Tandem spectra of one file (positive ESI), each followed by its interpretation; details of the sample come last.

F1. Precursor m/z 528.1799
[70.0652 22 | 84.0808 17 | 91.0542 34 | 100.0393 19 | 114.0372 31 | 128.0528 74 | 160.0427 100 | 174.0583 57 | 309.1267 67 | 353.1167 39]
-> Likely formula C26H29N3O7S ([M+H]+, ion C26H30N3O7S+). Likely class: Peptidomimetics. RT 2.5 min.
Ranked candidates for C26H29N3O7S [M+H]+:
CC1(C)SC(C(NC(=O)Cc2ccccc2)C(=O)O)N(C(=O)CNC(=O)Cc2ccccc2)C1C(=O)O (19%)
not listed (81%)
Assigned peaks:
m/z 70.0652 C4H8N+
m/z 84.0808 C5H10N+
m/z 91.0542 C7H7+
m/z 100.0393 C4H6NO2+
m/z 114.0372 C5H8NS+
m/z 128.0528 C6H10NS+
m/z 160.0427 C6H10NO2S+
m/z 174.0583 C7H12NO2S+

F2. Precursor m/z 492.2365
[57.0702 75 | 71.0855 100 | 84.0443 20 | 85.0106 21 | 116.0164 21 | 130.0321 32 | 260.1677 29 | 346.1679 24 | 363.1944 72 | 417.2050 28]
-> Likely formula C21H37N3O8S ([M+H]+, ion C21H38N3O8S+). Likely class: Carboxylic acids and derivatives. RT 2.6 min.
Ranked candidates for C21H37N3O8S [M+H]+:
CCCCC(CC)COC(=O)CCSCC(NC(=O)CCC(N)C(=O)O)C(=O)NCC(=O)O (in silico) (13%)
CCCCCCCCOC(=O)CCSCC(NC(=O)CCC(N)C(=O)O)C(=O)NCC(=O)O (in silico) (4%)
not listed (83%)
Assigned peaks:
m/z 57.0702 C4H9+
m/z 71.0855 C5H11+
m/z 84.0443 C4H6NO+
m/z 85.0106 C4H5S+
m/z 116.0164 C4H6NOS+
m/z 130.0321 C5H8NOS+
m/z 260.1677 C13H26NO2S+
m/z 346.1679 C16H28NO5S+
m/z 363.1944 C16H31N2O5S+
m/z 417.2050 C19H33N2O6S+

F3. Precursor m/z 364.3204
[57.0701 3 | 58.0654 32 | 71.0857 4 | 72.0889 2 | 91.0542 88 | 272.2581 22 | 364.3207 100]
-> Composition C23H42NO2+; not identified further. Likely class: Benzene and substituted derivatives. RT 2.6 min.
Assigned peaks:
m/z 58.0654 C3H8N+
m/z 71.0857 C5H11+
m/z 91.0542 C7H7+
m/z 272.2581 C16H34NO2+
m/z 364.3207 precursor

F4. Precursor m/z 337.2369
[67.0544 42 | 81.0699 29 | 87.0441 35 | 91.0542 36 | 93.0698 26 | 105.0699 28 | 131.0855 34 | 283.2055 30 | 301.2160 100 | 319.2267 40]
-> Composition C20H33O4+; not identified further. RT 2.6 min.
Ranked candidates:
dinoprost, CCCCCC(O)C=CC1C(O)CC(O)C1CC=CCCCC(=O)O as [M+H-H2O]+ (30%)
PGB1, CCCCCC(O)C=CC1=C(CCCCCCC(=O)O)C(=O)CC1 as [M+H]+ (26%)
Prostaglandin F2-alpha 1,11-lactone, CCCCCC(O)C=CC1C2CC(O)C1CC=CCCCC(=O)O2 as [M+H]+ (4%)
not listed (40%)
Assigned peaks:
m/z 67.0544 C5H7+
m/z 81.0699 C6H9+
m/z 87.0441 C4H7O2+
m/z 91.0542 C7H7+
m/z 93.0698 C7H9+
m/z 105.0699 C8H9+
m/z 131.0855 C10H11+
m/z 283.2055 C20H27O+
m/z 301.2160 C20H29O2+
m/z 319.2267 C20H31O3+

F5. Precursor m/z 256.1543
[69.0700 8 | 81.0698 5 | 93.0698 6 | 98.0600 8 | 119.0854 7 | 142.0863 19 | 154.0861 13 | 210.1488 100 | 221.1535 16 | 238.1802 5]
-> Likely formula C13H21NO4 ([M+H]+, ion C13H22NO4+). Likely class: Carboxylic acids and derivatives. RT 2.6 min.
Assigned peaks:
m/z 69.0700 C5H9+
m/z 81.0698 C6H9+
m/z 93.0698 C7H9+
m/z 98.0600 C5H8NO+
m/z 119.0854 C9H11+
m/z 142.0863 C7H12NO2+
m/z 154.0861 C8H12NO2+
m/z 210.1488 C12H20NO2+

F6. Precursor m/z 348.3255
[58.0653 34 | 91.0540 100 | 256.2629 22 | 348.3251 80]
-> Likely formula C23H42NO ([M]+, ion C23H42NO+). Likely class: Benzene and substituted derivatives. RT 2.7 min.
Ranked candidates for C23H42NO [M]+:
C[N+](C)(CCCCCCCCCCCCCCO)Cc1ccccc1 (in silico) (18%)
not listed (82%)
Assigned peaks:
m/z 58.0653 C3H8N+
m/z 91.0540 C7H7+
m/z 256.2629 C16H34NO+
m/z 348.3251 precursor

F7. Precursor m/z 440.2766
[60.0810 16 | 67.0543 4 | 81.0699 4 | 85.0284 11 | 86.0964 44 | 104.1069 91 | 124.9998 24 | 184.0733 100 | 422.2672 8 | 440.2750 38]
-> Level 3: LPC 12:0 | C20H42NO7P | [M+H]+. RT 2.7 min.
Assigned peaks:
m/z 60.0810 C3H10N+
m/z 67.0543 C5H7+
m/z 81.0699 C6H9+
m/z 85.0284 C4H5O2+
m/z 86.0964 C5H12N+
m/z 104.1069 C5H14NO+
m/z 124.9998 C2H6O4P+
m/z 184.0733 C5H15NO4P+
m/z 422.2672 C20H41NO6P+
m/z 440.2750 precursor

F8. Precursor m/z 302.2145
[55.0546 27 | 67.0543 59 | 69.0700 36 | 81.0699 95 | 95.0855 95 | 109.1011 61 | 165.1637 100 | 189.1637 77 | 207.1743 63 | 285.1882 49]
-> Best ion formula, uncertain: C16H32NO2S+. RT 2.7 min.
Assigned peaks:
m/z 55.0546 C4H7+
m/z 67.0543 C5H7+
m/z 69.0700 C5H9+
m/z 81.0699 C6H9+
m/z 95.0855 C7H11+
m/z 109.1011 C8H13+
m/z 165.1637 C12H21+
m/z 189.1637 C14H21+
m/z 207.1743 C14H23O+
m/z 285.1882 C16H29O2S+

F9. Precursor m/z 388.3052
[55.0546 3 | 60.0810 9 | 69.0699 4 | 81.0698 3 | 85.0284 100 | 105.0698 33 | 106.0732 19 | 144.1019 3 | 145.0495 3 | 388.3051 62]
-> Fragments are those of a acylcarnitine. Mass fits CAR 14:0;O, C21H41NO5, as [M+H]+. RT 2.7 min.
Assigned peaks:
m/z 60.0810 C3H10N+
m/z 85.0284 C4H5O2+
m/z 105.0698 C8H9+
m/z 388.3051 precursor

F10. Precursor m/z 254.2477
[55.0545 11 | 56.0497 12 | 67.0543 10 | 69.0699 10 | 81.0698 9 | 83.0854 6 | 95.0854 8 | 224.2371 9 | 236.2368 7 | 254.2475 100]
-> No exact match. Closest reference: SPB 18:1;O2 ([M+H-H2O]+ 282.2791), shifted by -28.0313 (-C2H4). Ion formula C16H32NO+. Treat the relationship as a lead only. RT 2.7 min.
Assigned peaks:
m/z 55.0545 C4H7+
m/z 56.0497 C3H6N+
m/z 67.0543 C5H7+
m/z 69.0699 C5H9+
m/z 81.0698 C6H9+
m/z 83.0854 C6H11+
m/z 95.0854 C7H11+
m/z 224.2371 C15H30N+
m/z 236.2368 C16H30N+
m/z 254.2475 precursor

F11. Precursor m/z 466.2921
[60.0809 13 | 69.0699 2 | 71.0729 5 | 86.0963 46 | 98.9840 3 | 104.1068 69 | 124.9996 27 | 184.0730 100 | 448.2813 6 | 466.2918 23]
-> [M+H]+ of LPC 14:1, C22H44NO7P (rule-based lipid annotation). RT 2.7 min.
Assigned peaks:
m/z 60.0809 C3H10N+
m/z 86.0963 C5H12N+
m/z 104.1068 C5H14NO+
m/z 124.9996 C2H6O4P+
m/z 184.0730 C5H15NO4P+
m/z 448.2813 C22H43NO6P+
m/z 466.2918 precursor

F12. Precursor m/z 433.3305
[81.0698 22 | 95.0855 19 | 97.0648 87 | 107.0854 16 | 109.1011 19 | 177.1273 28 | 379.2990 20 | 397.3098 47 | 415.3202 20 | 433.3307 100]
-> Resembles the [M+H]+ spectrum of Oxprenoate (CCCC1C=C2CC(=O)CCC2(C)C2CCC3(C)C(CCC3(O)CCC(=O)O)C12, m/z 403.2843); the precursor differs by +C2H6. Likely C27H44O4, observed as [M+H]+. Treat the relationship as a lead only. RT 2.8 min.
Assigned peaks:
m/z 81.0698 C6H9+
m/z 95.0855 C7H11+
m/z 97.0648 C6H9O+
m/z 107.0854 C8H11+
m/z 109.1011 C8H13+
m/z 177.1273 C12H17O+
m/z 379.2990 C27H39O+
m/z 397.3098 C27H41O2+
m/z 415.3202 C27H43O3+
m/z 433.3307 precursor

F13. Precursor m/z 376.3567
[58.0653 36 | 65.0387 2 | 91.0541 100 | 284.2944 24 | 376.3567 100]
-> Likely formula C25H46NO ([M]+, ion C25H46NO+). Likely class: Benzene and substituted derivatives. RT 2.8 min.
Ranked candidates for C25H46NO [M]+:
C[N+](C)(CCCCCCCCCCCCCCCCO)Cc1ccccc1 (in silico) (18%)
not listed (82%)
Assigned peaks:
m/z 58.0653 C3H8N+
m/z 91.0541 C7H7+
m/z 284.2944 C18H38NO+
m/z 376.3567 precursor

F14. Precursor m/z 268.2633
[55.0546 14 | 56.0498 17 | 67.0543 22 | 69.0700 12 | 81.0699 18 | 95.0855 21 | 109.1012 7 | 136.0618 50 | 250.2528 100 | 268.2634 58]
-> Composition C17H34NO+; not identified further. RT 2.8 min.
Assigned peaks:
m/z 55.0546 C4H7+
m/z 56.0498 C3H6N+
m/z 67.0543 C5H7+
m/z 69.0700 C5H9+
m/z 81.0699 C6H9+
m/z 95.0855 C7H11+
m/z 109.1012 C8H13+
m/z 250.2528 C17H32N+
m/z 268.2634 precursor

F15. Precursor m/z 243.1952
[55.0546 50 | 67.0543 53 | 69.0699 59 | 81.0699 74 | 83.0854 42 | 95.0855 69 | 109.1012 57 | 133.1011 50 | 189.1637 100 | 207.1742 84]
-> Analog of FA 18:2;O; mass difference -54.0470, -C4H6. Ion C14H27O3+, neutral C14H26O3. The link is tentative. RT 2.8 min.
Assigned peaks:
m/z 55.0546 C4H7+
m/z 67.0543 C5H7+
m/z 69.0699 C5H9+
m/z 81.0699 C6H9+
m/z 83.0854 C6H11+
m/z 95.0855 C7H11+
m/z 109.1012 C8H13+
m/z 133.1011 C10H13+
m/z 189.1637 C14H21+
m/z 207.1742 C14H23O+

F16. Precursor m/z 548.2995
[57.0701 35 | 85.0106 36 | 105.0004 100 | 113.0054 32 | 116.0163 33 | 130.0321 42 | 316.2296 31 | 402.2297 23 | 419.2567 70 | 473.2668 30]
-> Likely formula C25H45N3O8S ([M+H]+, ion C25H46N3O8S+). Likely class: Carboxylic acids and derivatives. RT 2.8 min.
Ranked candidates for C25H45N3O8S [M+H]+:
CCCCCCCCCCCCOC(=O)CCSCC(NC(=O)CCC(N)C(=O)O)C(=O)NCC(=O)O (in silico) (20%)
not listed (80%)
Assigned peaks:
m/z 57.0701 C4H9+
m/z 85.0106 C4H5S+
m/z 105.0004 C3H5O2S+
m/z 113.0054 C5H5OS+
m/z 116.0163 C4H6NOS+
m/z 130.0321 C5H8NOS+
m/z 316.2296 C17H34NO2S+
m/z 402.2297 C20H36NO5S+
m/z 419.2567 C20H39N2O5S+
m/z 473.2668 C23H41N2O6S+

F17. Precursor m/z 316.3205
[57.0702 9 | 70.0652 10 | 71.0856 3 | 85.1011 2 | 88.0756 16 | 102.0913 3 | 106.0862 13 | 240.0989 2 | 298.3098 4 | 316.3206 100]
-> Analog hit: Lauryldiethanolamine | CCCCCCCCCCCCN(CCO)CCO | [M+H]+ | delta +42.0470 | +C3H6. So [M+H]+ of C19H41NO2. Most simply C3H6 more (longer chain), position undetermined. The link is tentative. RT 2.8 min.
Assigned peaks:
m/z 57.0702 C4H9+
m/z 70.0652 C4H8N+
m/z 71.0856 C5H11+
m/z 85.1011 C6H13+
m/z 88.0756 C4H10NO+
m/z 102.0913 C5H12NO+
m/z 106.0862 C4H12NO2+
m/z 298.3098 C19H40NO+
m/z 316.3206 precursor

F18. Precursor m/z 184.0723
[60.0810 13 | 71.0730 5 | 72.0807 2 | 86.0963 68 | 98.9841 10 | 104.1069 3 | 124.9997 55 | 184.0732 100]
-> Composition C5H15NO4P+; not identified further. Possibly formed in the source. RT 2.9 min.
Assigned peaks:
m/z 60.0810 C3H10N+
m/z 86.0963 C5H12N+
m/z 98.9841 H4O4P+
m/z 104.1069 C5H14NO+
m/z 124.9997 C2H6O4P+
m/z 184.0732 precursor

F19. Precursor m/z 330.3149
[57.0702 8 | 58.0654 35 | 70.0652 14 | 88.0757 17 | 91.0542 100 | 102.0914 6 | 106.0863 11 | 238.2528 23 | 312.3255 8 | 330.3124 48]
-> Composition C23H40N+; not identified further. Likely class: Benzene and substituted derivatives. RT 2.9 min.
Assigned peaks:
m/z 57.0702 C4H9+
m/z 58.0654 C3H8N+
m/z 70.0652 C4H8N+
m/z 91.0542 C7H7+
m/z 238.2528 C16H32N+
m/z 330.3124 precursor

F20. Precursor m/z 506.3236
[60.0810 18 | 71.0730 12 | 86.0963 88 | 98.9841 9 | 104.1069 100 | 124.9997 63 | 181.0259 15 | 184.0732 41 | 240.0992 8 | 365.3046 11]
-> Composition C25H49NO7P+; not identified further. Likely class: Glycerophospholipids. RT 3.0 min.
Assigned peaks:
m/z 60.0810 C3H10N+
m/z 86.0963 C5H12N+
m/z 98.9841 H4O4P+
m/z 104.1069 C5H14NO+
m/z 124.9997 C2H6O4P+
m/z 181.0259 C5H10O5P+
m/z 184.0732 C5H15NO4P+
m/z 240.0992 C8H19NO5P+
m/z 365.3046 C23H41O3+

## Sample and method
Sample origin: Mus musculus
Acquired on: Q Exactive
Preparation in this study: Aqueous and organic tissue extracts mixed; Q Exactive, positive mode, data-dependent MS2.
This injection: extract: aqueous and organic extracts mixed; method: Q Exactive, positive mode, ddMS2; material: oesophagus tissue
Title: Mice GIMap Oesophagus Positive
